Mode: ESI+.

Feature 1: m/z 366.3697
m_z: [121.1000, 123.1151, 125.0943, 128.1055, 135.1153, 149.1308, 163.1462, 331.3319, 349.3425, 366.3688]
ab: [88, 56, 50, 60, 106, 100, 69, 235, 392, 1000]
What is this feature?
[M+H]+ of FA 24:1 amide, C24H47NO. tR 13.1 min.
Assigned peaks: 366.3688 precursor | 349.3425 C24H45O+ (NH3 lost) | 331.3319 C24H43+ (H2O + NH3 lost) | 163.1462 C12H19+ | 149.1308 C11H17+ | 135.1153 C10H15+ | 128.1055 C7H14NO+ | 125.0943 C8H13O+ | 123.1151 C9H15+ | 121.1000 C9H13+

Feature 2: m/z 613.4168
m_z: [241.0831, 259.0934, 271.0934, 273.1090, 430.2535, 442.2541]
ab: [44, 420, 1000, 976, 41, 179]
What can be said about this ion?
Ion C36H57N2O6+, likely [M+H]+ of C36H56N2O6; structure open. tR 10.2 min.
Assigned peaks: 442.2541 C26H36NO5+ | 430.2535 C25H36NO5+ | 273.1090 C16H17O4+ | 271.0934 C16H15O4+ | 259.0934 C15H15O4+ | 241.0831 C15H13O3+
Possible structures for C36H56N2O6 [M+H]+ (probability): COc1cc(CNC(=O)CCCCCCC(C)C)cc(-c2cc(CNC(=O)CCCCCCC(C)C)cc(OC)c2O)c1O (in silico), p=20% | other, p=80%

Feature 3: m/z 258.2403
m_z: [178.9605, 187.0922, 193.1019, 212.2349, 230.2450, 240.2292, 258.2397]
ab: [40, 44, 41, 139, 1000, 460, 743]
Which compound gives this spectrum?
Ion C15H32NO2+, likely [M+H]+ of C15H31NO2; structure open. tR 9.6 min.
Assigned peaks: 258.2397 precursor | 240.2292 C15H30NO+ (H2O lost) | 230.2450 C14H32NO+ (CO lost) | 212.2349 C14H30N+ (CH2O2 lost)

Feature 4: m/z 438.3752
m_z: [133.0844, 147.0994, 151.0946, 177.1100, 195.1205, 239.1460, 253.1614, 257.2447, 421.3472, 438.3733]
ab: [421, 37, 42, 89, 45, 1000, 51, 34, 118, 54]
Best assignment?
Ion C23H52NO6+, likely [M+NH4]+ of C23H48O6; structure open. tR 10.9 min.
Assigned peaks: 438.3733 precursor | 421.3472 C23H49O6+ (NH3 lost) | 253.1614 C11H25O6+ | 239.1460 C10H23O6+ | 195.1205 C8H19O5+ | 151.0946 C6H15O4+
Possible structures for C23H48O6 [M+NH4]+ (probability): 2-[2-[2-[2-(2-tridecoxyethoxy)ethoxy]ethoxy]ethoxy]ethanol, CCCCCCCCCCCCCOCCOCCOCCOCCOCCO, p=16% | CCCCCCCCCCCC(C)OCCOCCOCCOCCOCCO (in silico), p=12% | other, p=72%

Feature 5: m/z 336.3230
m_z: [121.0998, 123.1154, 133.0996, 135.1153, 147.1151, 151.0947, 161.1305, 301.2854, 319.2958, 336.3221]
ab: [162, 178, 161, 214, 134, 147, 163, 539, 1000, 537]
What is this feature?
Ion formula C22H42NO+; adduct and structure open. tR 10.3 min.
Assigned peaks: 336.3221 precursor | 319.2958 C22H39O+ (NH3 lost) | 301.2854 C22H37+ (H2O + NH3 lost) | 161.1305 C12H17+ | 147.1151 C11H15+ | 135.1153 C10H15+ | 133.0996 C10H13+ | 123.1154 C9H15+ | 121.0998 C9H13+

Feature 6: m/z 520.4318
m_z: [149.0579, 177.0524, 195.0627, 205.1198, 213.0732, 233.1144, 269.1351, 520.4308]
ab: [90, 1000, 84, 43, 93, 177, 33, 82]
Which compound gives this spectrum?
Ion C32H58NO4+, likely [M+NH4]+ of C32H54O4; structure open. tR 12.0 min.
Assigned peaks: 520.4308 precursor | 233.1144 C14H17O3+ | 205.1198 C13H17O2+ | 195.0627 C10H11O4+ | 177.0524 C10H9O3+ | 149.0579 C9H9O2+

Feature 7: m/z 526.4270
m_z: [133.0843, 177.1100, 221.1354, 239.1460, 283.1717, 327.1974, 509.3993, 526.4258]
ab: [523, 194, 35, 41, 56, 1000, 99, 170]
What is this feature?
Ion C27H60NO8+, likely [M+NH4]+ of C27H56O8; structure open. tR 10.6 min.
Assigned peaks: 526.4258 precursor | 509.3993 C27H57O8+ (NH3 lost) | 327.1974 C14H31O8+ | 283.1717 C12H27O7+ | 239.1460 C10H23O6+

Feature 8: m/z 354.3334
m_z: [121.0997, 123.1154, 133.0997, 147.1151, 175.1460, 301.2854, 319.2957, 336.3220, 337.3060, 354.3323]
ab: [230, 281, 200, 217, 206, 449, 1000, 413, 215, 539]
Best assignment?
Ion formula C22H44NO2+; adduct and structure open. tR 10.9 min.
Assigned peaks: 354.3323 precursor | 337.3060 C22H41O2+ (NH3 lost) | 336.3220 C22H42NO+ (H2O lost) | 319.2957 C22H39O+ (H2O + NH3 lost) | 301.2854 C22H37+ (2 H2O + NH3 lost) | 175.1460 C13H19+ | 147.1151 C11H15+ | 133.0997 C10H13+ | 123.1154 C9H15+ | 121.0997 C9H13+

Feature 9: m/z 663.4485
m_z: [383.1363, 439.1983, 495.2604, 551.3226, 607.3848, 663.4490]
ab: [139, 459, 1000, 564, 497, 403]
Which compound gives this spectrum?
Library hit: Tris(2,4-di-tert-butylphenyl)phosphate; C42H63O4P; [M+H]+; CC(C)(C)c1ccc(OP(=O)(Oc2ccc(C(C)(C)C)cc2C(C)(C)C)Oc2ccc(C(C)(C)C)cc2C(C)(C)C)c(C(C)(C)C)c1. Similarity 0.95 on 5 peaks. tR 13.2 min.
Assigned peaks: 663.4490 precursor | 551.3226 C34H48O4P+ | 495.2604 C30H40O4P+ | 439.1983 C26H32O4P+ | 383.1363 C22H24O4P+

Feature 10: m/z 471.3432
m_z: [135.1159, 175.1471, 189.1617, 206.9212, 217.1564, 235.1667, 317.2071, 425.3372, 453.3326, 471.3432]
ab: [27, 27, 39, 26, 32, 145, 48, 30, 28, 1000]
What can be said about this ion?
Ion formula C30H47O4+; adduct and structure open. tR 9.9 min.
Assigned peaks: 471.3432 precursor | 425.3372 C29H45O2+ (CH2O2 lost) | 317.2071 C20H29O3+ | 235.1667 C15H23O2+ | 217.1564 C15H21O+ | 189.1617 C14H21+ | 175.1471 C13H19+ | 135.1159 C10H15+
Possible structures for C30H46O4 [M+H]+ (probability): enoxolone, CC1(C(=O)O)CCC2(C)CCC3(C)C(=CC(=O)C4C5(C)CCC(O)C(C)(C)C5CCC43C)C2C1, p=39% | Obtusilin, CC1CCC2(C(=O)O)CCC3(C)C(=CC(=O)C4C5(C)CCC(O)C(C)(C)C5CCC43C)C2C1C, p=6% | other, p=55%

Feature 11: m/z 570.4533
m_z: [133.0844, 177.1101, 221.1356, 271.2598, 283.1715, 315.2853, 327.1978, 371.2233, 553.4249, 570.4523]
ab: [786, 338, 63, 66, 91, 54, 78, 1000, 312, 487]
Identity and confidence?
Ion C29H64NO9+, likely [M+NH4]+ of C29H60O9; structure open. tR 10.8 min.
Assigned peaks: 570.4523 precursor | 553.4249 C29H61O9+ (NH3 lost) | 371.2233 C16H35O9+ | 327.1978 C14H31O8+ | 283.1715 C12H27O7+ | 271.2598 C17H35O2+ | 221.1356 C10H21O5+ | 177.1101 C8H17O4+ | 133.0844 C6H13O3+
Possible structures for C29H60O9 [M+NH4]+ (probability): CCCCCCCCCCCC(C)OCCOCCOCCOCCOCCOCCOCCOCCO, p=23% | CCCCCCCCCCCCCOCCOCCOCCOCCOCCOCCOCCOCCO, p=6% | CCCCCCC(CCCCCC)OCCOCCOCCOCCOCCOCCOCCOCCO (in silico), p=3% | other, p=68%

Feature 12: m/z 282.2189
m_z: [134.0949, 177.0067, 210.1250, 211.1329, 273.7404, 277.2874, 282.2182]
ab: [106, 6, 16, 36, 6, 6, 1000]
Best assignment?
Ion C20H28N+, likely [M+H]+ of C20H27N; structure open. tR 12.5 min.
Assigned peaks: 282.2182 precursor | 211.1329 C15H17N+• | 210.1250 C15H16N+ (C5H12 lost) | 134.0949 C9H12N+
Possible structures for C20H27N [M+H]+ (probability): N-phenyl-4-(2,4,4-trimethylpentan-2-yl)aniline, CC(C)(C)CC(C)(C)c1ccc(Nc2ccccc2)cc1, p=34% | DBDPA, CC(C)(C)c1ccc(Nc2ccc(C(C)(C)C)cc2)cc1, p=10% | 4-(2-methylheptan-2-yl)-N-phenylaniline, CCCCCC(C)(C)c1ccc(Nc2ccccc2)cc1, p=6% | other, p=50%

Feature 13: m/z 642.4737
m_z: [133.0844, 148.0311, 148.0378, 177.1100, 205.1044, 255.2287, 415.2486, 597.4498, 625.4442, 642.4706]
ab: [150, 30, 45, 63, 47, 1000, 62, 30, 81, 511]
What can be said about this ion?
Unassigned. tR 10.7 min.

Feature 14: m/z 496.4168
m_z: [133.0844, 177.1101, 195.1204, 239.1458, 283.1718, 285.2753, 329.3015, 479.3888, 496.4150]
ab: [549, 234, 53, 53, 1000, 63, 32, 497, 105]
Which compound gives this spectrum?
Ion C26H58NO7+, likely [M+NH4]+ of C26H54O7; structure open. tR 11.1 min.
Assigned peaks: 496.4150 precursor | 479.3888 C26H55O7+ (NH3 lost) | 283.1718 C12H27O7+ | 239.1458 C10H23O6+ | 195.1204 C8H19O5+
Possible structures for C26H54O7 [M+NH4]+ (probability): 3,6,9,12,15,18-Hexaoxadotriacontan-1-ol, CCCCCCCCCCCCCCOCCOCCOCCOCCOCCOCCO, p=30% | CCCCCCCCCCCCC(C)OCCOCCOCCOCCOCCOCCO (in silico), p=7% | other, p=63%

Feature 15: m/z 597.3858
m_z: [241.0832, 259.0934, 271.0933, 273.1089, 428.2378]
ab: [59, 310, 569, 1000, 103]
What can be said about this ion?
Ion C35H53N2O6+, likely [M+H]+ of C35H52N2O6; structure open. tR 9.7 min.
Assigned peaks: 428.2378 C25H34NO5+ | 273.1089 C16H17O4+ | 271.0933 C16H15O4+ | 259.0934 C15H15O4+ | 241.0832 C15H13O3+
Possible structures for C35H52N2O6 [M+H]+ (probability): COc1cc(CNC(=O)CCCCC=CC(C)C)cc(-c2cc(CNC(=O)CCCCCC(C)C)cc(OC)c2O)c1O (in silico), p=23% | other, p=77%

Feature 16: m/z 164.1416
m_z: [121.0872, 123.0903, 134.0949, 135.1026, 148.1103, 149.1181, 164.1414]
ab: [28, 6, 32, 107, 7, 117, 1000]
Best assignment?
Ion C11H18N+, likely [M+H]+ of C11H17N; structure open. Class: Pyridines and derivatives. tR 12.1 min.
Assigned peaks: 164.1414 precursor | 149.1181 C10H15N+• | 148.1103 C10H14N+ (CH4 lost) | 135.1026 C9H13N+• | 134.0949 C9H12N+ (C2H6 lost) | 121.0872 C8H11N+•

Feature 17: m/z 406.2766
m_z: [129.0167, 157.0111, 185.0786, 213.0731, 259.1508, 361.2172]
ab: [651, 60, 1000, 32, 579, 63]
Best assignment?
Ion C20H40NO7+, likely [M+NH4]+ of C20H36O7; structure open. tR 9.8 min.
Assigned peaks: 361.2172 C18H33O7+ (C2H7N lost) | 259.1508 C13H23O5+ | 185.0786 C9H13O4+ | 157.0111 C6H5O5+ | 129.0167 C5H5O4+
Possible structures for C20H36O7 [M+NH4]+ (probability): CCCCCCOC(=O)C(O)(CC(=O)OCCCC)CC(=O)OCCCC, p=28% | CCCCCCOC(=O)CC(O)(CC(=O)OCCCC)C(=O)OCCCC (in silico), p=15% | tributyl 2-ethoxypropane-1,2,3-tricarboxylate, CCCCOC(=O)CC(CC(=O)OCCCC)(OCC)C(=O)OCCCC, p=4% | other, p=53%

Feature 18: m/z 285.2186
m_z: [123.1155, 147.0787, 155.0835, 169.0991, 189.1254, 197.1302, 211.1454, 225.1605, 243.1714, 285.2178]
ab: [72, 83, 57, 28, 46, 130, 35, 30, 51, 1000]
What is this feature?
Ion C20H29O+, likely [M+H]+ of C20H28O; structure open. tR 10.8 min.
Assigned peaks: 285.2178 precursor | 243.1714 C17H23O+ (C3H6 lost) | 225.1605 C17H21+ (C3H8O lost) | 211.1454 C16H19+ (C4H10O lost) | 197.1302 C15H17+ (C5H12O lost) | 189.1254 C13H17O+ (C7H12 lost) | 169.0991 C13H13+ | 155.0835 C12H11+ | 147.0787 C10H11O+ | 123.1155 C9H15+
Possible structures for C20H28O [M+H]+ (probability): 7-Dehydroabietanone, CC(C)c1ccc2c(c1)C(=O)CC1C(C)(C)CCCC21C, p=49% | other, p=51%

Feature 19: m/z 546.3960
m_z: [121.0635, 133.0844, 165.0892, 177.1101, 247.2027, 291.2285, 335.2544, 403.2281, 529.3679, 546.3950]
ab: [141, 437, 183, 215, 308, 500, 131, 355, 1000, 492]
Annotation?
Ion C29H56NO8+, likely [M+NH4]+ of C29H52O8; structure open. Class: Benzene and substituted derivatives. tR 10.1 min.
Assigned peaks: 546.3950 precursor | 529.3679 C29H53O8+ (NH3 lost) | 403.2281 C20H35O8+ | 291.2285 C19H31O2+ | 247.2027 C17H27O+ | 165.0892 C10H13O2+ | 121.0635 C8H9O+
Possible structures for C29H52O8 [M+NH4]+ (probability): CCCCCCC(C)(C)c1ccc(OCCOCCOCCOCCOCCOCCOCCO)cc1, p=31% | CCCCCCCCCc1ccc(OCCOCCOCCOCCOCCOCCOCCO)cc1, p=15% | CCC(C)CCC(CC)c1ccc(OCCOCCOCCOCCOCCOCCOCCO)cc1, p=5% | CC(C)CCCCCCc1ccc(OCCOCCOCCOCCOCCOCCOCCO)cc1, p=4% | other, p=45%

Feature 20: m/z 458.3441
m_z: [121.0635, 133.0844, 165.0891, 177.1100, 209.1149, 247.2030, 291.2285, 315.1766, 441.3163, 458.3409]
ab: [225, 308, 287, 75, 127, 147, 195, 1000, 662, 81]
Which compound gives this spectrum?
Ion C25H48NO6+, likely [M+NH4]+ of C25H44O6; structure open. tR 10.1 min.
Assigned peaks: 458.3409 precursor | 441.3163 C25H45O6+ (NH3 lost) | 315.1766 C16H27O6+ | 247.2030 C17H27O+ | 209.1149 C12H17O3+ | 165.0891 C10H13O2+ | 121.0635 C8H9O+
Possible structures for C25H44O6 [M+NH4]+ (probability): CCCCCCC(C)(C)c1ccc(OCCOCCOCCOCCOCCO)cc1, p=50% | CCCCCCCCCc1ccc(OCCOCCOCCOCCOCCO)cc1, p=6% | CCC(C)CCC(CC)c1ccc(OCCOCCOCCOCCOCCO)cc1, p=4% | CCCCCC(C)(CC)c1ccc(OCCOCCOCCOCCOCCO)cc1, p=4% | other, p=36%

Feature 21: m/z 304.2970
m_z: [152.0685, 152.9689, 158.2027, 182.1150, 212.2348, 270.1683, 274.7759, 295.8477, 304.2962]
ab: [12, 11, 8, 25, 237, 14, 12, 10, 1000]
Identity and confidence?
Ion formula C21H38N+; adduct and structure open. Class: Benzene and substituted derivatives. tR 12.4 min.
Assigned peaks: 304.2962 precursor | 212.2348 C14H30N+ (C7H8 lost)

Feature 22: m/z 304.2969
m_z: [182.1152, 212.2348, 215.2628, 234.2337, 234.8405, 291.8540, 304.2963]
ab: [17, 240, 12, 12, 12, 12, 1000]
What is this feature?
Ion formula C21H38N+; adduct and structure open. tR 11.9 min.
Assigned peaks: 304.2963 precursor | 212.2348 C14H30N+ (C7H8 lost)

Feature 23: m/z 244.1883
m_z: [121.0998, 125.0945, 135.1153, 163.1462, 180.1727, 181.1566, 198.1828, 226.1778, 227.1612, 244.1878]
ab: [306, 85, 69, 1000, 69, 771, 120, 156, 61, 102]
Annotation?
Ion formula C13H26NO3+; adduct and structure open. tR 11.0 min.
Assigned peaks: 244.1878 precursor | 227.1612 C13H23O3+ (NH3 lost) | 226.1778 C13H24NO2+ (H2O lost) | 198.1828 C12H24NO+ (CH2O2 lost) | 181.1566 C12H21O+ (CH5NO2 lost) | 180.1727 C12H22N+ (CH2O2 + H2O lost) | 163.1462 C12H19+ (CH7NO3 lost) | 135.1153 C10H15+ | 125.0945 C8H13O+ | 121.0998 C9H13+

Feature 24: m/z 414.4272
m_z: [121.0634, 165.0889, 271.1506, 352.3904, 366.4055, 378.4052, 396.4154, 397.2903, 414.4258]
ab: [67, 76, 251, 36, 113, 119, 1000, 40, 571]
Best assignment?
Ion C26H56NO2+, likely [M+H]+ of C26H55NO2; structure open. tR 10.2 min.
Assigned peaks: 414.4258 precursor | 396.4154 C26H54NO+ (H2O lost) | 378.4052 C26H52N+ (2 H2O lost) | 366.4055 C25H52N+ (CH4O2 lost)

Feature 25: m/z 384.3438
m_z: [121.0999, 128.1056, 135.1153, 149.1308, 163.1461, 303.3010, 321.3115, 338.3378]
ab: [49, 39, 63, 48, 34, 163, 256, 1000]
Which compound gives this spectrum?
Ion C23H46NO3+, likely [M+H]+ of C23H45NO3; structure open. tR 11.1 min.
Assigned peaks: 338.3378 C22H44NO+ (CH2O2 lost) | 321.3115 C22H41O+ (CH5NO2 lost) | 303.3010 C22H39+ (CH7NO3 lost) | 149.1308 C11H17+ | 135.1153 C10H15+ | 121.0999 C9H13+
Possible structures for C23H45NO3 [M+H]+ (probability): 23-amino-23-oxotricosanoic acid, NC(=O)CCCCCCCCCCCCCCCCCCCCCC(=O)O, p=28% | other, p=72%

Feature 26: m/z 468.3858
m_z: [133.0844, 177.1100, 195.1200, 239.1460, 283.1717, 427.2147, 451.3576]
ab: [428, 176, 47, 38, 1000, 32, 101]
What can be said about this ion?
Ion C24H54NO7+, likely [M+NH4]+ of C24H50O7; structure open. tR 10.4 min.
Assigned peaks: 451.3576 C24H51O7+ (NH3 lost) | 283.1717 C12H27O7+ | 195.1200 C8H19O5+
Possible structures for C24H50O7 [M+NH4]+ (probability): Hexaethylene glycol monododecyl ether, CCCCCCCCCCCCOCCOCCOCCOCCOCCOCCO, p=30% | CCCCCCCCCCC(C)OCCOCCOCCOCCOCCOCCO (in silico), p=7% | CC(C)CC(C)CC(CC(C)C)OCCOCCOCCOCCOCCOCCO, p=7% | other, p=56%

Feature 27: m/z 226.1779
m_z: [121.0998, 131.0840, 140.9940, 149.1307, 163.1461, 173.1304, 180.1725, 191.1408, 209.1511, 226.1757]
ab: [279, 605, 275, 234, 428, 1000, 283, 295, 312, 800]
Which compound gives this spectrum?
Ion formula C13H24NO2+; adduct and structure open. May be an in-source fragment of scan 23. tR 11.0 min.
Assigned peaks: 226.1757 precursor | 209.1511 C13H21O2+ (NH3 lost) | 191.1408 C13H19O+ (H2O + NH3 lost) | 180.1725 C12H22N+ (CH2O2 lost) | 173.1304 C13H17+ (2 H2O + NH3 lost) | 163.1461 C12H19+ (CH5NO2 lost) | 149.1307 C11H17+ (C2H7NO2 lost) | 131.0840 C10H11+ (C3H13NO2 lost) | 121.0998 C9H13+

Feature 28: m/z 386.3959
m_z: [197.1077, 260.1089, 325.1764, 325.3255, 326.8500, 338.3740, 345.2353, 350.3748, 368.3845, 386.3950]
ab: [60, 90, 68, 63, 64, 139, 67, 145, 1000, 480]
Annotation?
Ion formula C24H52NO2+; adduct and structure open. tR 10.0 min.
Assigned peaks: 386.3950 precursor | 368.3845 C24H50NO+ (H2O lost) | 350.3748 C24H48N+ (2 H2O lost) | 338.3740 C23H48N+ (CH4O2 lost)

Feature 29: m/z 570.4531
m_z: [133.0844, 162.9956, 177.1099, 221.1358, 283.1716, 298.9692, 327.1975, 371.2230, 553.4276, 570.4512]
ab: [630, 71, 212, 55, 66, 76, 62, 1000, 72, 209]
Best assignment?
Ion C29H64NO9+, likely [M+NH4]+ of C29H60O9; structure open. tR 12.4 min.
Assigned peaks: 570.4512 precursor | 371.2230 C16H35O9+ | 327.1975 C14H31O8+ | 283.1716 C12H27O7+ | 221.1358 C10H21O5+ | 177.1099 C8H17O4+ | 133.0844 C6H13O3+
Possible structures for C29H60O9 [M+NH4]+ (probability): CCCCCCCCCCCC(C)OCCOCCOCCOCCOCCOCCOCCOCCO, p=23% | CCCCCCCCCCCCCOCCOCCOCCOCCOCCOCCOCCOCCO, p=6% | CCCCCCC(CCCCCC)OCCOCCOCCOCCOCCOCCOCCOCCO (in silico), p=3% | other, p=68%

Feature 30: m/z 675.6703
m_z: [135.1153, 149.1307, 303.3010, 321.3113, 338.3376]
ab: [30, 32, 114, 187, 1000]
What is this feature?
Ion formula C44H87N2O2+; adduct and structure open. tR 12.1 min.
Assigned peaks: 338.3376 C22H44NO+ | 321.3113 C22H41O+ | 303.3010 C22H39+

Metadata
Mass spectrometer: Orbitrap Fusion
Preparation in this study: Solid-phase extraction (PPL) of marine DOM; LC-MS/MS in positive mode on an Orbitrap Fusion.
Method: positive mode MS2, Orbitrap Fusion
Run type: pooled QC
Dataset: DOM Interlab-LCMS 2021 - lab20
Tags: DOM, Inter-Lab study
MassIVE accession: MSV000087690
